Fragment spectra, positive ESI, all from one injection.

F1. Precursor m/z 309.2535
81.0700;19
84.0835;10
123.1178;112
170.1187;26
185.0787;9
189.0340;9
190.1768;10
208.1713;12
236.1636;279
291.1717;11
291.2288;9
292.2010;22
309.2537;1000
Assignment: Likely formula C18H32N2O2 ([M+H]+, ion C18H33N2O2+). RT = 29 s.
Peaks: 81.0700 = C6H9+; 123.1178 = C9H15+ (loss of C9H18N2O2); 170.1187 = C9H16NO2+ (loss of C9H17N); 236.1636 = C14H22NO2+ (loss of C4H11N); 309.2537 = C18H33N2O2+ precursor

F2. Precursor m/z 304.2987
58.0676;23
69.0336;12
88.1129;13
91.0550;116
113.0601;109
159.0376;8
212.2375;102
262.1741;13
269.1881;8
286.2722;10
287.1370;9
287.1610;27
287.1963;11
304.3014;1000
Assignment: Benzododecinium, CCCCCCCCCCCC[N+](C)(C)Cc1ccccc1 or a close isomer (C21H38N, [M]+). RT = 66 s.
Peaks: 88.1129 = C5H14N+; 91.0550 = C7H7+; 212.2375 = C14H30N+ (loss of C7H8); 304.3014 = C21H38N+ precursor
Possible structures for C21H38N [M]+ (probability): Benzododecinium, CCCCCCCCCCCC[N+](C)(C)Cc1ccccc1: 0.95; something else: 0.05

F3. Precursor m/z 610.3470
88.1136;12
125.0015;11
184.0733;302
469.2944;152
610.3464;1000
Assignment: Lipid: PC 24:6 (C32H52NO8P, [M+H]+). RT = 79 s.
Peaks: 184.0733 = C5H15NO4P+; 610.3464 = C32H53NO8P+ precursor

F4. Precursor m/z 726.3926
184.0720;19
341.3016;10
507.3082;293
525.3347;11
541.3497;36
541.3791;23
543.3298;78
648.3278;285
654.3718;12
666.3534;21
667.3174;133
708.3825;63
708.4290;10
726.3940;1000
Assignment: No confident match or formula. RT = 95 s

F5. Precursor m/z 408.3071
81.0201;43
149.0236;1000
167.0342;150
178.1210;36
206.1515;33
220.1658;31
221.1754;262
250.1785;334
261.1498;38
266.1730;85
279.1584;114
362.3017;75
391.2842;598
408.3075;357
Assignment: Ion formula C24H42NO4+; adduct and structure open. RT = 195 s.
Peaks: 149.0236 = C8H5O3+; 167.0342 = C8H7O4+; 221.1754 = C11H25O4+ (loss of C13H17N); 250.1785 = C15H24NO2+ (loss of C9H18O2); 279.1584 = C16H23O4+ (loss of C8H19N); 391.2842 = C24H39O4+ (loss of NH3); 408.3075 = C24H42NO4+ precursor

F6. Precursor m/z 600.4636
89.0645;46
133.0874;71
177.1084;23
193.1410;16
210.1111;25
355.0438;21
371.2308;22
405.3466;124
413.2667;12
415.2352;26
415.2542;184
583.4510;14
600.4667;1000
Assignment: Ion formula C30H66NO10+; adduct and structure open. Class: Organooxygen compounds. RT = 260 s.
Peaks: 210.1111 = C11H16NO3+; 415.2542 = C18H39O10+ (loss of C12H27N); 600.4667 = C30H66NO10+ precursor

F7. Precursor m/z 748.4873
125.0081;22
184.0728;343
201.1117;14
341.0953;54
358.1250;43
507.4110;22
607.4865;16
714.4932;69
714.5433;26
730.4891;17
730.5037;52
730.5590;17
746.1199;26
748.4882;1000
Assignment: [M+H]+ of PC 34:7, C42H70NO8P (rule-based lipid annotation). RT = 262 s.
Peaks: 184.0728 = C5H15NO4P+; 201.1117 = C10H17O4+; 607.4865 = C37H68O4P+ (loss of C5H3NO4); 748.4882 = C42H71NO8P+ precursor

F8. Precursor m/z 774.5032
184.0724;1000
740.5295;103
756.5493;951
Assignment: Fragments are those of a phosphatidylcholine. Mass fits PC 36:8, C44H72NO8P, as [M+H]+. RT = 271 s.
Peaks: 184.0724 = C5H15NO4P+

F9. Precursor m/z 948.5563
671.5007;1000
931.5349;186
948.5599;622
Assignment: Level 3: PI 42:10 | C51H79O13P | [M+NH4]+. Only the total of carbons and double bonds is known. RT = 276 s.
Peaks: 931.5349 = C51H80O13P+ (loss of NH3); 948.5599 = C51H83NO13P+ precursor

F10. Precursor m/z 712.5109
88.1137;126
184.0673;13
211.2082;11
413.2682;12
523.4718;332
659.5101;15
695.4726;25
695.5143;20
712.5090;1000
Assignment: The ion is best explained as C36H75NO10P+. RT = 298 s.
Peaks: 523.4718 = C33H63O4+ (loss of C3H12NO6P); 712.5090 = C36H75NO10P+ precursor

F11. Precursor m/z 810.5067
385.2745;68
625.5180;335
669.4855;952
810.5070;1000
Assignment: Fragments are those of a phosphatidylethanolamine. Mass fits PE 42:11, C47H72NO8P, as [M+H]+. Only the total of carbons and double bonds is known. RT = 324 s.
Peaks: 385.2745 = C25H37O3+; 625.5180 = C41H69O4+ (loss of C6H4NO4P); 810.5070 = C47H73NO8P+ precursor

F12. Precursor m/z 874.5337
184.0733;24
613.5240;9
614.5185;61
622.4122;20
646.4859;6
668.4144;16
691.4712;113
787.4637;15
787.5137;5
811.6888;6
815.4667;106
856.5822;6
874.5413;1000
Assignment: Unknown. RT = 325 s

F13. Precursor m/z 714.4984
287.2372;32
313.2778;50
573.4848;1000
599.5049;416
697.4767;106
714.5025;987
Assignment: Lipid PE 34:3 (C39H72NO8P, [M+H]+); chains and positions are not fixed. RT = 348 s.
Peaks: 573.4848 = C37H65O4+ (loss of C2H8NO4P); 697.4767 = C39H70O8P+ (loss of NH3); 714.5025 = C39H73NO8P+ precursor

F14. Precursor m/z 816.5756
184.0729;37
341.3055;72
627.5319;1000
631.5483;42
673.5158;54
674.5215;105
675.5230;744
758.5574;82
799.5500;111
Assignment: [M+NH4]+ of PG 38:4, C44H79O10P (rule-based lipid annotation). Only the total of carbons and double bonds is known. RT = 357 s.
Peaks: 341.3055 = C21H41O3+; 627.5319 = C41H71O4+ (loss of C3H12NO6P); 631.5483 = C37H75O7+ (loss of C7H8NO3P); 673.5158 = C38H74O7P+ (loss of C6H9NO3); 675.5230 = C41H71O7+ (loss of C3H12NO3P); 799.5500 = C44H80O10P+ (loss of NH3)

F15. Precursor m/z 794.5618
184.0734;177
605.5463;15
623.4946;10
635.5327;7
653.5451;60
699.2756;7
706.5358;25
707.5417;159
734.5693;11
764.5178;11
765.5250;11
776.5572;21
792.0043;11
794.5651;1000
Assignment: Ion formula C45H81NO8P+; adduct and structure open. RT = 365 s.
Peaks: 184.0734 = C5H15NO4P+; 764.5178 = C43H75NO8P+ (loss of C2H6); 776.5572 = C45H79NO7P+ (loss of H2O); 794.5651 = C45H81NO8P+ precursor

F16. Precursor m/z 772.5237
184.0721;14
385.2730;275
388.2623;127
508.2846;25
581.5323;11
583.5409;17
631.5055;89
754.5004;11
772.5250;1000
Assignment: Ion formula C45H75NO7P+; adduct and structure open. RT = 369 s.
Peaks: 184.0721 = C5H15NO4P+; 508.2846 = C27H43NO6P+; 772.5250 = C45H75NO7P+ precursor

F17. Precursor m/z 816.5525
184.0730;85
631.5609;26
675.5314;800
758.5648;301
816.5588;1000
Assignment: Level 4: C47H79NO8P+. RT = 394 s.
Peaks: 184.0730 = C5H15NO4P+; 816.5588 = C47H79NO8P+ precursor

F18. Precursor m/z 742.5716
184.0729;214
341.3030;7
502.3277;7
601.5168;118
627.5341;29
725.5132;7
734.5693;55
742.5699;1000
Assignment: Lipid: PC O-34:3 (C42H80NO7P, [M+H]+). RT = 403 s.
Peaks: 184.0729 = C5H15NO4P+; 601.5168 = C39H69O4+ (loss of C3H12NO3P); 627.5341 = C41H71O4+ (loss of CH10NO3P); 742.5699 = C42H81NO7P+ precursor

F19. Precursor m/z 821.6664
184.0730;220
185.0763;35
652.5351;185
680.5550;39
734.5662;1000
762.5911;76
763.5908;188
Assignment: Ion formula C45H94N2O8P+; adduct and structure open. RT = 406 s.
Peaks: 184.0730 = C5H15NO4P+; 734.5662 = C40H81NO8P+ (loss of C5H13N); 763.5908 = C41H84N2O8P+ (loss of C4H10)

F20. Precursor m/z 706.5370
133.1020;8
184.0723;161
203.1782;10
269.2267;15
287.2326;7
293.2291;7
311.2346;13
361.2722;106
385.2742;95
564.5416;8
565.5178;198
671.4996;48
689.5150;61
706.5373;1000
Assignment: Ion formula C38H77NO8P+; adduct and structure open. RT = 424 s.
Peaks: 133.1020 = C10H13+; 184.0723 = C5H15NO4P+; 203.1782 = C15H23+; 269.2267 = C20H29+; 311.2346 = C15H36O4P+; 361.2722 = C23H37O3+; 565.5178 = C36H69O4+ (loss of C2H8NO4P); 671.4996 = C38H72O7P+ (loss of H2O + NH3); 689.5150 = C38H74O8P+ (loss of NH3); 706.5373 = C38H77NO8P+ precursor

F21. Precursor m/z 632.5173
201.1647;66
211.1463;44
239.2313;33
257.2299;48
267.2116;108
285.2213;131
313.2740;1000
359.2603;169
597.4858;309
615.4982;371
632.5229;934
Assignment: Tentative composition C39H70NO5+. RT = 432 s.
Peaks: 201.1647 = C15H21+; 267.2116 = C20H27+; 285.2213 = C20H29O+; 313.2740 = C19H37O3+; 359.2603 = C23H35O3+; 597.4858 = C39H65O4+ (loss of H2O + NH3); 615.4982 = C39H67O5+ (loss of NH3); 632.5229 = C39H70NO5+ precursor

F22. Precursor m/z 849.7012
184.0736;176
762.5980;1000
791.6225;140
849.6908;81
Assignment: Ion formula C47H98N2O8P+; adduct and structure open. RT = 444 s.
Peaks: 184.0736 = C5H15NO4P+; 762.5980 = C42H85NO8P+ (loss of C5H13N); 791.6225 = C43H88N2O8P+ (loss of C4H10)

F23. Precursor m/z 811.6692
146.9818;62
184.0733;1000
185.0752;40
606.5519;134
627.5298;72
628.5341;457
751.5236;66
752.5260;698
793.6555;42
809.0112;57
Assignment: Lipid SM 42:3;O2 (C47H91N2O6P, [M+H]+); chains and positions are not fixed. RT = 447 s.
Peaks: 184.0733 = C5H15NO4P+; 793.6555 = C47H90N2O5P+ (loss of H2O)

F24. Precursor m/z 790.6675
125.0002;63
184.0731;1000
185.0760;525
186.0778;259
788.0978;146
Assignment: Level 3: PC O-37:0 | C45H92NO7P | [M+H]+. RT = 448 s.
Peaks: 125.0002 = C2H6O4P+; 184.0731 = C5H15NO4P+

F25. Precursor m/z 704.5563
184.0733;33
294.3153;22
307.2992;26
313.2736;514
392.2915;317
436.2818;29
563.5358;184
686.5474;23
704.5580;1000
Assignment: Ion formula C39H79NO7P+; adduct and structure open. RT = 453 s.
Peaks: 184.0733 = C5H15NO4P+; 294.3153 = C20H40N+; 307.2992 = C21H39O+; 313.2736 = C19H37O3+; 392.2915 = C20H43NO4P+; 436.2818 = C21H43NO6P+; 563.5358 = C37H71O3+ (loss of C2H8NO4P); 686.5474 = C39H77NO6P+ (loss of H2O); 704.5580 = C39H79NO7P+ precursor

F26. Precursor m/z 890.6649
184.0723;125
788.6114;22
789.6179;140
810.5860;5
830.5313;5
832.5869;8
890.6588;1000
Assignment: [M+H]+ of PC 44:6, C52H92NO8P (rule-based lipid annotation). RT = 457 s.
Peaks: 184.0723 = C5H15NO4P+; 789.6179 = C48H86O6P+ (loss of C4H7NO2); 832.5869 = C48H83NO8P+ (loss of C4H10); 890.6588 = C52H93NO8P+ precursor

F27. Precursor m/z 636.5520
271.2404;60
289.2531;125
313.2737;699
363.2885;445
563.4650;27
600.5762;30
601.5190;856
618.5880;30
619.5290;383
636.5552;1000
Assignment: Level 3: DG 16:0_20:3 | C39H70O5 | [M+NH4]+. RT = 467 s.
Peaks: 271.2404 = C20H31+; 289.2531 = C20H33O+; 313.2737 = C19H37O3+; 363.2885 = C23H39O3+; 601.5190 = C39H69O4+ (loss of H2O + NH3); 619.5290 = C39H71O5+ (loss of NH3); 636.5552 = C39H74NO5+ precursor

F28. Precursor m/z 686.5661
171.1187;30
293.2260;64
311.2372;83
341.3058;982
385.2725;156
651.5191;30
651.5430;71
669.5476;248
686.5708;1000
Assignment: C43H72O5, [M+NH4]+: DG 18:0_22:6 or an isomer (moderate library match). Chain lengths come from the fragments; sn-positions and double-bond positions are open. RT = 469 s.
Peaks: 293.2260 = C22H29+; 311.2372 = C22H31O+; 341.3058 = C21H41O3+; 385.2725 = C25H37O3+; 669.5476 = C43H73O5+ (loss of NH3); 686.5708 = C43H76NO5+ precursor

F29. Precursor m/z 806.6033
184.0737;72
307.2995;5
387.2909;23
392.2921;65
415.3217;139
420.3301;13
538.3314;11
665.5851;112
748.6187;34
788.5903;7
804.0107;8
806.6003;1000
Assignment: Ion formula C47H85NO7P+; adduct and structure open. RT = 472 s.
Peaks: 184.0737 = C5H15NO4P+; 387.2909 = C25H39O3+; 415.3217 = C27H43O3+; 538.3314 = C29H49NO6P+; 788.5903 = C47H83NO6P+ (loss of H2O); 806.6003 = C47H85NO7P+ precursor

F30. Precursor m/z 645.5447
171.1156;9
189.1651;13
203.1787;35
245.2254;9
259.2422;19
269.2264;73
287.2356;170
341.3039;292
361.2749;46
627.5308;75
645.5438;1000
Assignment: Ion formula C41H73O5+; adduct and structure open. RT = 484 s.
Peaks: 189.1651 = C14H21+; 203.1787 = C15H23+; 259.2422 = C19H31+; 269.2264 = C20H29+; 287.2356 = C20H31O+; 341.3039 = C21H41O3+; 361.2749 = C23H37O3+; 627.5308 = C41H71O4+ (loss of H2O); 645.5438 = C41H73O5+ precursor

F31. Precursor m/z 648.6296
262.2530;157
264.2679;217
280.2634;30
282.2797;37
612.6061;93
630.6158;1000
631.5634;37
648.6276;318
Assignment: Likely formula C42H81NO3 ([M+H]+, ion C42H82NO3+). RT = 510 s.
Peaks: 262.2530 = C18H32N+; 264.2679 = C18H34N+; 612.6061 = C42H78NO+ (loss of 2 H2O); 630.6158 = C42H80NO2+ (loss of H2O); 648.6276 = C42H82NO3+ precursor

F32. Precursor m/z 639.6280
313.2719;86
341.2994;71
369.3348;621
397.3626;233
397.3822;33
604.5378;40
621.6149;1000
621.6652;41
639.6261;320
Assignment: Ion formula C41H83O4+; adduct and structure open. RT = 576 s.
Peaks: 313.2719 = C19H37O3+; 369.3348 = C23H45O3+; 621.6149 = C41H81O3+ (loss of H2O); 639.6261 = C41H83O4+ precursor

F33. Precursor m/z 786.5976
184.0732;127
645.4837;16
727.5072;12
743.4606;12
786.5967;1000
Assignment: Ion formula C44H85NO8P+; adduct and structure open. Class: Glycerophospholipids. RT = 579 s.
Peaks: 184.0732 = C5H15NO4P+; 645.4837 = C36H70O7P+ (loss of C8H15NO); 786.5967 = C44H85NO8P+ precursor

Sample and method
Organism or sample type: Mus musculus
Enos background: +/+
Material: retina
Genotype: db/db
Health: diabetic
Project: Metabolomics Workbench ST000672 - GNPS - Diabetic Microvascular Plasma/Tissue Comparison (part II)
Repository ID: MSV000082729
